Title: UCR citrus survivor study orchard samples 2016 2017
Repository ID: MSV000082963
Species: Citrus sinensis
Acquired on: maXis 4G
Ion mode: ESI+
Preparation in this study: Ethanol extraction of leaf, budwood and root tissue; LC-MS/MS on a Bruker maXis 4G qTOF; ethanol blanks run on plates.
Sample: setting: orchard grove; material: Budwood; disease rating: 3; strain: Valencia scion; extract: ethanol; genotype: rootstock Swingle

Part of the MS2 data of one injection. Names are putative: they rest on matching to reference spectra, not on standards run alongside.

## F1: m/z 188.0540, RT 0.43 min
(102.0540,68) "C4H8NO2+ (loss of C3H2O3)"
(114.0533,75) "C5H8NO2+ (loss of C2H2O3)"
(124.0391,81) "C6H6NO2+ (loss of CH2O2 + H2O)"
(142.0479,633) "C6H8NO3+ (loss of CH2O2)"
(143.0535,64)
(170.0136,78)
(170.0434,999) "C7H8NO4+ (loss of H2O)"
(171.0443,114)
(188.0540,377) "C7H10NO5+ precursor"
Interpretation: Ion formula C7H10NO5+; adduct and structure open. Class: Carboxylic acids and derivatives. Estimated probability 1.00.
Possible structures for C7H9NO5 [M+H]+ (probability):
- Macpca, O=C(O)CC(=O)NC1(C(=O)O)CC1 24%
- other 76%

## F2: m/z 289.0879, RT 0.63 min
(127.0359,38) "C4H8NaO3+"
(128.0718,10)
(141.0126,13)
(142.0806,7)
(143.0265,6)
(185.0422,47)
(188.0873,10)
(200.0845,99)
(202.0880,7)
(203.0522,116)
(204.0555,7)
(229.0831,7)
(244.0745,29)
(246.1283,10)
(263.0674,7)
(274.0923,22)
(282.0738,6)
(289.0876,999) "C10H18NaO8+ precursor"
Interpretation: Likely formula C10H18O8 ([M+Na]+, ion C10H18NaO8+). Estimated probability 0.94.
Possible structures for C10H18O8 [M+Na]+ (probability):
- CC(C)(OC1OC(CO)C(O)C(O)C1O)C(=O)O 18%
- other 82%

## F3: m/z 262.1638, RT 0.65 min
(85.0290,190) "C4H5O2+"
(86.0025,21)
(99.0417,31)
(102.0520,23)
(134.0669,20)
(145.0295,21)
(145.0481,133) "C6H9O4+"
(146.0533,25)
(179.0482,34)
(190.0799,25)
(204.1211,37) "C9H18NO4+ (loss of C3H6O)"
(205.0491,23)
(207.0181,21)
(226.0930,26)
(230.0830,23)
(242.0766,33)
(244.1027,41)
(262.1641,999) "C12H24NO5+ precursor"
Interpretation: acylcarnitine; CAR 5:0;O; C12H23NO5; [M+H]+.

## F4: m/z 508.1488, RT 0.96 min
(121.9340,37)
(122.0248,214) "C3H8NO2S+"
(123.0345,80)
(146.1234,47)
(155.0651,63)
(177.0547,59) "C10H9O3+"
(183.0199,37)
(183.0625,250) "C9H11O4+"
(225.0744,999) "C11H13O5+"
(226.0786,86)
(248.0542,45) "C12H10NO5+"
(284.0821,74)
(322.1641,38)
(346.0913,109) "C14H20NO7S+"
(347.0958,49)
(381.4580,38)
(506.1251,83)
(508.1413,50) "C20H30NO12S+ precursor"
Interpretation: Likely formula C20H29NO12S ([M+H]+, ion C20H30NO12S+). Estimated probability 0.91.
Possible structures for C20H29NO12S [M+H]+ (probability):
- COc1cc(C(CC(=O)O)SCC(N)C(=O)OC2OC(CO)C(O)C(O)C2O)cc(OC)c1O (in silico) 11%
- COc1cc(C(CC(=O)OC2OC(CO)C(O)C(O)C2O)SCC(N)C(=O)O)cc(OC)c1O (in silico) 3%
- other 86%

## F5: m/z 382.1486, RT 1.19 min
(202.0849,591) "C12H12NO2+"
(203.0878,60)
(220.0956,947) "C12H14NO3+"
(221.0986,124)
(382.1480,999) "C18H24NO8+ precursor"
Interpretation: Ion formula C18H24NO8+; adduct and structure open. This ion alone may not settle the call. Estimated probability 0.92.

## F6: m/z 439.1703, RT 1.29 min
(127.0382,24) "C6H7O3+"
(132.0804,22)
(146.0573,22)
(148.0742,180) "C9H10NO+"
(160.0746,598) "C10H10NO+"
(161.0777,77)
(188.0701,42) "C11H10NO2+"
(190.0848,33) "C11H12NO2+"
(191.1167,65) "C11H15N2O+"
(202.0859,50) "C12H12NO2+"
(205.0989,33) "C16H13+"
(353.1736,19)
(364.1404,28)
(391.0630,20)
(439.1701,999) "C20H27N2O9+ precursor"
Interpretation: Likely formula C20H26N2O9 ([M+H]+, ion C20H27N2O9+). Estimated probability 0.97.
Possible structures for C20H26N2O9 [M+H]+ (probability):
- CNCCc1c[nH]c2ccc(OC3OC(COC(=O)CC(=O)O)C(O)C(O)C3O)cc12 (in silico) 18%
- other 82%

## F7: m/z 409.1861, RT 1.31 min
(97.0276,40)
(105.0126,42)
(144.0806,63) "C10H10N+"
(146.0597,126) "C9H8NO+"
(147.0449,105)
(159.0893,46) "C10H11N2+"
(170.0621,44)
(177.0580,49)
(188.0690,999) "C11H10NO2+"
(189.0743,157)
(202.1168,53) "C8H16N3O3+"
(205.0959,988) "C11H13N2O2+"
(206.0974,100)
(229.1061,48) "C12H13N4O+"
(262.1418,62) "C15H20NO3+"
(314.0589,43)
(322.1642,164)
(323.1610,67)
Interpretation: Ion formula C22H25N4O4+; adduct and structure open. Class: Indoles and derivatives. Estimated probability 0.99.

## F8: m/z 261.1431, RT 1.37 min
(84.0440,72) "C4H6NO+"
(86.0957,199) "C5H12N+"
(109.0270,23)
(130.0487,118) "C5H8NO3+"
(132.1008,724) "C6H14NO2+"
(147.0433,34)
(152.1071,35) "C9H14NO+"
(198.1086,131)
(199.1165,26)
(224.0937,81)
(230.0531,59)
(236.9443,26)
(242.1177,27)
(243.1030,36)
(244.1177,230) "C11H18NO5+ (loss of NH3)"
(259.0933,24)
(261.1438,999) "C11H21N2O5+ precursor"
Interpretation: Formula C11H20N2O5, ion [M+H]+. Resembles gamma-Glutamylleucine (CC(C)CC(N=C(O)CCC(N)C(=O)O)C(=O)O) but not peak for peak; possibly an isomer.
